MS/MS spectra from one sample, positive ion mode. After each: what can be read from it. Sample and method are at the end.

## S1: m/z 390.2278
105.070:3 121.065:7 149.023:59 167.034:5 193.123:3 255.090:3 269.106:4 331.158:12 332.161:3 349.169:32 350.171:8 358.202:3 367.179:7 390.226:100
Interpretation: No annotation. Elutes at 4.6 min.

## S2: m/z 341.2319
81.070:66[C6H9+] 95.086:25[C7H11+] 97.101:54[C7H13+] 107.086:31[C8H11+] 123.080:36[C8H11O+] 125.096:75[C8H13O+] 163.112:36[C11H15O+] 193.123:22[C12H17O2+] 203.128:26[C10H19O4+] 273.185:36[C18H25O2+ (CH8O3 lost)] 291.195:100[C18H27O3+ (CH6O2 lost)] 292.198:22 305.210:23[C19H29O3+ (2 H2O lost)] 323.221:22[C19H31O4+ (H2O lost)]
Interpretation: The ion is C19H33O5+. Confidence 0.99. Elutes at 4.6 min.

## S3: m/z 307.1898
81.070:49[C6H9+] 83.049:59[C5H7O+] 93.070:30[C7H9+] 95.086:26[C7H11+] 107.049:26[C7H7O+] 107.085:31[C8H11+] 111.044:100[C6H7O2+] 119.086:30[C9H11+] 125.096:29[C8H13O+] 133.101:30 135.080:24[C9H11O+] 261.185:33[C17H25O2+ (CH2O2 lost)] 289.179:58[C18H25O3+ (H2O lost)] 291.195:41
Interpretation: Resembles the [M+H-2H2O]+ spectrum of FA 18:2;O3 (m/z 293.2111); the precursor differs by +O -H2. (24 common, 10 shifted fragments) That gives C18H27O4+. Treat the relationship as a lead only. Elutes at 4.7 min.

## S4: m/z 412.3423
88.112:4 184.134:4 198.186:5[C12H24NO+] 254.211:19[C15H28NO2+] 255.216:4 268.227:7[C16H30NO2+] 286.237:100[C16H32NO3+] 287.241:21 380.191:4 394.332:6[C24H44NO3+ (H2O lost)] 396.214:5 412.342:14[C24H46NO4+ (precursor)]
Interpretation: Best ion formula, uncertain: C24H46NO4+. Confidence 0.83. Elutes at 4.7 min.

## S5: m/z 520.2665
79.054:9[C6H7+] 81.070:21[C6H9+] 88.039:6[C3H6NO2+] 93.070:13[C7H9+] 95.086:21[C7H11+] 105.070:6[C8H9+] 107.085:8[C8H11+] 109.101:9[C8H13+] 119.086:4[C9H11+] 121.101:8 133.101:4 135.117:5[C10H15+] 335.258:100[C21H35O3+] 336.261:28
Interpretation: The ion is C24H43NO9P+. Likely class: Glycerophospholipids. Confidence 0.99. Elutes at 4.8 min.

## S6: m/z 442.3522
81.070:10[C6H9+] 86.096:7[C5H12N+] 170.154:12[C10H20NO+] 254.211:11[C15H28NO2+] 268.227:55[C16H30NO2+] 269.230:11 286.237:51[C16H32NO3+] 287.240:10 310.237:13[C18H32NO3+] 364.321:17[C23H42NO2+ (C2H6O3 lost)] 392.316:14[C24H42NO3+ (CH6O2 lost)] 424.342:100[C25H46NO4+ (H2O lost)] 425.345:37 426.348:5
Interpretation: Likely formula C25H47NO5 ([M+H]+, ion C25H48NO5+). Confidence 0.95. Elutes at 4.8 min.

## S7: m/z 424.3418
81.070:24[C6H9+] 86.096:16[C5H12N+] 107.085:14[C8H11+] 140.107:11[C8H14NO+] 170.154:24[C10H20NO+] 212.165:11[C12H22NO2+] 254.211:13[C15H28NO2+] 268.227:98[C16H30NO2+] 269.230:21 286.237:52[C16H32NO3+] 310.237:29[C18H32NO3+] 364.321:35[C23H42NO2+ (C2H4O2 lost)] 392.316:26[C24H42NO3+ (CH4O lost)] 424.342:100[C25H46NO4+ (precursor)]
Interpretation: The ion is C25H46NO4+. Confidence 0.95. Elutes at 4.8 min.

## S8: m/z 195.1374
79.054:39[C6H7+] 81.070:100[C6H9+] 91.054:31[C7H7+] 93.070:76[C7H9+] 95.086:32[C7H11+] 107.086:41[C8H11+ (C4H8O2 lost)] 113.964:49 133.101:28 135.044:78 135.117:35[C10H15+ (C2H4O2 lost)] 149.132:33[C11H17+ (CH2O2 lost)] 150.055:49 178.050:65 195.140:27
Interpretation: The ion is C12H19O2+. May be an in-source fragment. Confidence 1.00. Elutes at 4.8 min.

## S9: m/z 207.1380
79.054:40[C6H7+] 81.070:17[C6H9+] 91.054:32[C7H7+] 93.070:100[C7H9+] 95.049:13[C6H7O+] 105.070:22[C8H9+] 107.085:12[C8H11+] 119.085:11[C9H11+ (C4H8O2 lost)] 129.070:13[C10H9+ (C3H10O2 lost)] 147.117:59[C11H15+ (C2H4O2 lost)] 161.132:14[C12H17+ (CH2O2 lost)] 171.117:31[C13H15+ (2 H2O lost)] 189.127:16[C13H17O+ (H2O lost)] 207.138:28[C13H19O2+ (precursor)]
Interpretation: The ion is C13H19O2+. Confidence 1.00. Elutes at 5.0 min.

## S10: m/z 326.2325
81.070:29[C6H9+] 91.054:19[C7H7+] 93.070:19[C7H9+] 95.049:12[C6H7O+] 105.070:21[C8H9+] 107.085:37[C8H11+] 109.101:59[C8H13+] 113.060:24[C6H9O2+] 114.063:15 133.101:100 134.104:13 151.112:66[C10H15O+] 169.122:15[C10H17O2+] 291.195:15[C18H27O3+ (H2O + NH3 lost)]
Interpretation: Likely formula C18H28O4 ([M+NH4]+, ion C18H32NO4+). Confidence 0.95. Elutes at 5.0 min.

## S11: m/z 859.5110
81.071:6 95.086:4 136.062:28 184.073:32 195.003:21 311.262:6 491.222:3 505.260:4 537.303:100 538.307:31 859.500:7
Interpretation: No confident match or formula. Elutes at 5.1 min.

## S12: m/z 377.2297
81.070:8[C6H9+] 93.070:4[C7H9+] 107.085:7[C8H11+] 109.101:6[C8H13+] 119.086:6[C9H11+] 133.101:8 145.101:5[C11H13+] 159.117:7[C12H15+] 173.119:9 177.127:6[C12H17O+] 275.200:13[C18H27O2+] 289.216:10[C19H29O2+ (CH5NaO3 lost)] 293.136:5[C14H22NaO5+ (C6H12 lost)] 377.230:100[C20H34NaO5+ (precursor)]
Interpretation: Likely formula C20H34O5 ([M+Na]+, ion C20H34NaO5+). Confidence 0.96. Elutes at 5.1 min.

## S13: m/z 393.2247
96.018:4 135.042:7[C6H8NaO2+] 149.023:4 155.010:6 191.104:4 209.115:4[C10H18NaO3+] 219.099:100[C11H16NaO3+] 220.103:14 221.115:8[C11H18NaO3+] 305.171:3 307.150:5[C15H24NaO5+ (C5H10O lost)] 345.204:8[C19H30NaO4+ (CH4O2 lost)] 361.199:6[C19H30NaO5+ (CH4O lost)] 393.224:68[C20H34NaO6+ (precursor)]
Interpretation: Likely formula C20H34O6 ([M+Na]+, ion C20H34NaO6+). Confidence 0.98. Elutes at 5.1 min.

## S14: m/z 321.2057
81.070:19[C6H9+] 83.049:56[C5H7O+] 93.070:17[C7H9+] 111.044:100[C6H7O2+] 119.085:16[C9H11+] 135.080:15[C9H11O+] 147.080:16[C10H11O+] 161.096:15[C11H13O+] 177.127:18[C12H17O+] 233.153:19[C15H21O2+ (C4H8O2 lost)] 261.184:27[C17H25O2+ (C2H4O2 lost)] 271.169:18[C18H23O2+ (CH6O2 lost)] 289.179:39[C18H25O3+ (CH4O lost)] 303.195:21[C19H27O3+ (H2O lost)]
Interpretation: The ion is C19H29O4+. Confidence 1.00. Elutes at 5.2 min.

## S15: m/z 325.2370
81.070:100[C6H9+] 93.070:55[C7H9+] 95.049:35[C6H7O+] 95.086:56[C7H11+] 97.065:36[C6H9O+] 105.070:45[C8H9+] 107.086:54[C8H11+] 109.101:45[C8H13+] 119.086:57[C9H11+] 121.101:48 133.101:76 147.117:47[C11H15+] 275.200:87[C18H27O2+ (CH6O2 lost)] 295.226:34[C18H31O3+ (CH2O lost)]
Interpretation: The ion is C19H33O4+. Confidence 1.00. Elutes at 5.2 min.

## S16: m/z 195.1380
79.054:37[C6H7+] 81.070:100[C6H9+] 93.070:69[C7H9+] 95.086:35[C7H11+] 107.086:39[C8H11+ (C4H8O2 lost)] 113.964:58 131.974:30 133.101:28 135.044:48 135.117:40[C10H15+ (C2H4O2 lost)] 149.133:42[C11H17+ (CH2O2 lost)] 150.055:32 178.050:48 195.141:34
Interpretation: The ion is C12H19O2+. Confidence 1.00. Elutes at 5.2 min.

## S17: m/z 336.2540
79.054:23[C6H7+] 81.070:100[C6H9+] 83.086:36[C6H11+] 91.054:15[C7H7+] 93.070:32[C7H9+] 95.085:95[C7H11+] 97.101:25[C7H13+] 107.085:23[C8H11+] 109.101:46[C8H13+] 119.085:17[C9H11+] 121.101:23 123.117:19[C9H15+] 133.101:19 135.117:15[C10H15+]
Interpretation: The ion is C20H34NO3+. Confidence 1.00. Elutes at 5.2 min.

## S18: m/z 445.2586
81.070:100[C6H9+] 83.049:74[C5H7O+] 93.070:68[C7H9+] 95.086:69[C7H11+] 107.049:50[C7H7O+] 135.117:65[C10H15+] 149.132:44[C11H17+] 153.055:86[C8H9O3+] 159.117:52[C12H15+] 177.127:64[C12H17O+] 189.091:48[C12H13O2+] 207.101:46[C12H15O3+] 335.258:70 413.232:49[C25H33O5+ (CH4O lost)]
Interpretation: The ion is C26H37O6+. Confidence 0.94. Elutes at 5.3 min.

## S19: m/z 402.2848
81.070:42[C6H9+] 97.101:31[C7H13+] 107.086:25[C8H11+] 125.096:49[C8H13O+] 135.080:60[C9H11O+] 137.096:32[C9H13O+] 163.075:70[C10H11O2+] 203.128:37[C10H19O4+] 271.169:37[C18H23O2+] 283.262:30[C18H35O2+] 289.179:100[C18H25O3+] 303.195:44[C19H27O3+ (C2H13NO3 lost)] 321.206:55[C19H29O4+ (C2H11NO2 lost)] 335.221:36[C20H31O4+ (CH9NO2 lost)]
Interpretation: Likely formula C21H36O6 ([M+NH4]+, ion C21H40NO6+). Confidence 0.97. Elutes at 5.3 min.

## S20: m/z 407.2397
81.070:5[C6H9+] 93.070:5[C7H9+] 95.049:10[C6H7O+] 95.086:5[C7H11+] 105.070:5[C8H9+] 107.086:5[C8H11+] 113.000:12 119.086:4[C9H11+] 145.101:5[C11H13+] 169.026:16 170.029:5 323.146:9[C15H24NaO6+ (C6H12 lost)] 375.214:4[C20H32NaO5+ (CH4O lost)] 407.240:100[C21H36NaO6+ (precursor)]
Interpretation: Likely formula C21H36O6 ([M+Na]+, ion C21H36NaO6+). Confidence 0.93. Elutes at 5.3 min.

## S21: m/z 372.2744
81.070:13[C6H9+] 91.054:16[C7H7+] 93.070:18[C7H9+] 95.086:31[C7H11+] 109.101:37[C8H13+] 119.085:36[C9H11+] 133.101:56 137.096:100[C9H13O+] 151.112:26[C10H15O+] 161.096:22[C11H13O+] 169.122:29[C10H17O2+] 179.107:41[C11H15O2+] 201.148:32[C11H21O3+] 291.195:13[C18H27O3+ (C2H11NO2 lost)]
Interpretation: Likely formula C20H34O5 ([M+NH4]+, ion C20H38NO5+). Confidence 0.97. Elutes at 5.3 min.

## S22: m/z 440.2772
81.070:4[C6H9+] 83.086:17[C6H11+] 95.085:3 97.101:17[C7H13+] 101.071:8 111.117:6[C8H15+] 113.000:28[CH6O4P+] 121.101:5 135.117:4 169.026:59[C4H10O5P+] 187.036:5[C4H12O6P+] 237.221:4[C16H29O+] 311.257:100[C19H35O3+] 312.261:26
Interpretation: Likely formula C20H39O7P ([M+NH4]+, ion C20H43NO7P+). Likely class: Glycerophospholipids. Confidence 0.93. Elutes at 5.4 min.
Ranked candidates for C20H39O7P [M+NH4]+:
  CCCCCCC=CCCCCCCCC(=O)OCC(O)COP(=O)(O)OC (in silico) (19%)
  other (81%)

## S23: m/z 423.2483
81.070:5[C6H9+] 83.086:16[C6H11+] 95.085:4 97.101:16[C7H13+] 109.101:4 111.117:5[C8H15+] 113.000:57[CH6O4P+] 121.101:6 135.117:4[C10H15+] 169.026:100[C4H10O5P+] 170.029:5 237.221:4[C16H29O+] 311.257:52[C19H35O3+] 312.261:14
Interpretation: Likely formula C20H39O7P ([M+H]+, ion C20H40O7P+). Likely class: Glycerophospholipids. Confidence 0.94. Elutes at 5.4 min.
Ranked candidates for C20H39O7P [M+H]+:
  CCCCCCC=CCCCCCCCC(=O)OCC(O)COP(=O)(O)OC (in silico) (18%)
  other (82%)

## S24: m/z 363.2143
81.070:4[C6H9+] 93.070:3[C7H9+] 95.085:3[C7H11+] 105.070:3[C8H9+] 107.086:3[C8H11+] 109.101:5[C8H13+] 119.087:3 121.101:3 133.101:7 135.080:2[C9H11O+] 151.112:6[C10H15O+] 273.189:2 305.211:3[C19H29O3+ (H3NaO2 lost)] 363.214:100[C19H32NaO5+ (precursor)]
Interpretation: Likely formula C19H32O5 ([M+Na]+, ion C19H32NaO5+). This ion alone may not settle the call. Confidence 0.92. Elutes at 5.4 min.

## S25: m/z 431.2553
81.070:7[C6H9+] 95.086:7[C7H11+] 109.101:3 113.000:62[CH6O4P+] 119.085:4[C9H11+] 169.026:100[C4H10O5P+] 170.029:5 263.237:4 329.208:10[C14H34O6P+]
Interpretation: The ion is C22H40O6P+. This ion alone may not settle the call. Confidence 0.96. Elutes at 5.4 min.

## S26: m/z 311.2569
81.070:13[C6H9+] 83.086:51[C6H11+] 85.101:8[C6H13+] 93.070:9[C7H9+] 95.086:14[C7H11+] 97.065:6[C6H9O+] 97.101:45[C7H13+] 107.085:7[C8H11+] 109.101:6[C8H13+] 111.117:14[C8H15+] 121.101:10 123.117:4[C9H15+] 135.117:8[C10H15+] 311.257:100[C19H35O3+ (precursor)]
Interpretation: The ion is C19H35O3+. Likely class: Glycerolipids. Confidence 1.00. May be an in-source fragment of S22. Elutes at 5.4 min.

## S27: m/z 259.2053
105.070:61[C8H9+] 117.070:35[C9H9+] 119.086:56[C9H11+] 131.085:39[C10H11+] 133.101:52 145.101:54[C11H13+] 147.117:34[C11H15+] 159.117:100[C12H15+] 161.132:24[C12H17+ (C6H10O lost)] 171.117:29[C13H15+ (C5H12O lost)] 173.132:54[C13H17+ (C5H10O lost)] 185.132:34[C14H17+ (C4H10O lost)] 241.195:35[C18H25+ (H2O lost)] 259.205:92[C18H27O+ (precursor)]
Interpretation: The ion is C18H27O+. Likely class: Fatty Acyls. Confidence 1.00. Elutes at 5.4 min.

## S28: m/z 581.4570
81.070:44[C6H9+] 93.070:33[C7H9+] 95.086:52[C7H11+] 107.086:33[C8H11+] 109.101:30[C8H13+] 119.086:41[C9H11+] 121.101:32 131.086:28[C10H11+] 133.101:41 145.101:39[C11H13+] 157.101:33[C12H13+] 159.117:34[C12H15+] 171.117:27[C13H15+] 581.457:100[C38H61O4+ (precursor)]
Interpretation: The ion is C38H61O4+. Confidence 0.93. Elutes at 5.4 min.

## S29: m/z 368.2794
81.070:71[C6H9+] 93.070:51[C7H9+] 95.049:36[C6H7O+] 95.086:68[C7H11+] 105.070:42[C8H9+] 107.086:51[C8H11+] 109.101:45[C8H13+] 119.086:49[C9H11+] 121.101:35 133.101:100 147.117:32[C11H15+] 151.112:70[C10H15O+] 289.180:67 321.206:64
Interpretation: Likely formula C21H34O4 ([M+NH4]+, ion C21H38NO4+). Likely class: Prenol lipids. Confidence 0.94. Elutes at 5.4 min.

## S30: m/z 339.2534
81.070:29[C6H9+] 91.054:21[C7H7+] 93.070:24[C7H9+] 95.049:31[C6H7O+] 105.070:21[C8H9+] 107.085:36[C8H11+] 109.101:45[C8H13+] 123.117:20[C9H15+] 133.101:100 149.096:19[C10H13O+] 151.112:96[C10H15O+] 163.112:22[C11H15O+] 183.138:22[C11H19O2+] 275.200:28[C18H27O2+ (C2H8O2 lost)]
Interpretation: Likely formula C20H34O4 ([M+H]+, ion C20H35O4+). Confidence 0.87. Elutes at 5.5 min.

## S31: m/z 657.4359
81.070:4[C6H9+] 85.101:5[C6H13+] 89.060:18 93.071:3[C7H9+] 95.086:3[C7H11+] 107.086:3[C8H11+] 119.087:2 133.086:10 177.114:3 333.203:34[C18H30NaO4+] 334.212:7 347.220:27[C19H32NaO4+] 348.222:5 657.433:100[C37H62NaO8+ (precursor)]
Interpretation: Likely formula C37H62O8 ([M+Na]+, ion C37H62NaO8+). Confidence 0.93. Elutes at 5.5 min.

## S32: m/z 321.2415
81.070:26[C6H9+] 91.054:18[C7H7+] 93.070:20[C7H9+] 95.086:17[C7H11+] 105.070:27[C8H9+] 107.086:20[C8H11+] 119.086:30[C9H11+] 133.101:37 145.101:16[C11H13+] 147.117:17[C11H15+] 151.112:24[C10H15O+] 289.220:25 291.195:31[C18H27O3+ (C2H6 lost)] 321.242:100[C20H33O3+ (precursor)]
Interpretation: The ion is C20H33O3+. Confidence 1.00. Elutes at 5.5 min.
Ranked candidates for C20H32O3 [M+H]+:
  12,15-Epoxy-13,14-dimethyloctadeca-12,14,16-trienoic acid, CC=Cc1oc(CCCCCCCCCCC(=O)O)c(C)c1C (19%)
  CC1=CC(=O)CC2C1(C)CCC(C)C2(C)CCC(C)CC(=O)O (5%)
  other (76%)

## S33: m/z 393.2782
81.070:65[C6H9+] 93.070:81[C7H9+] 95.049:56[C6H7O+] 95.086:74[C7H11+] 105.070:79[C8H9+] 107.086:60[C8H11+] 109.101:43[C8H13+] 119.086:100[C9H11+] 121.101:55 131.086:44[C10H11+] 133.101:66 145.101:91[C11H13+] 157.101:66[C12H13+] 159.117:63[C12H15+]
Interpretation: Likely formula C27H36O2 ([M+H]+, ion C27H37O2+). Likely class: Prenol lipids. Confidence 0.75. Elutes at 5.5 min.
Ranked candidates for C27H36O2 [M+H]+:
  3-hydroxy-10'-apo-alpha-carotenal, CC(C=CC=O)=CC=CC=C(C)C=CC=C(C)C=CC1C(C)=CC(O)CC1(C)C (37%)
  other (63%)

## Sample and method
Organism: Zea mays with Bacillus subtilis
Mass spectrometer: Q-Exactive
Preparation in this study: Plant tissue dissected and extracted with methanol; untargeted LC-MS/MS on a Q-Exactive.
Extract: methanol
Material: corn plant tissue
Treatment: Bacillus subtilis inoculation
Study: Corn-Bacillus Interaction V
MassIVE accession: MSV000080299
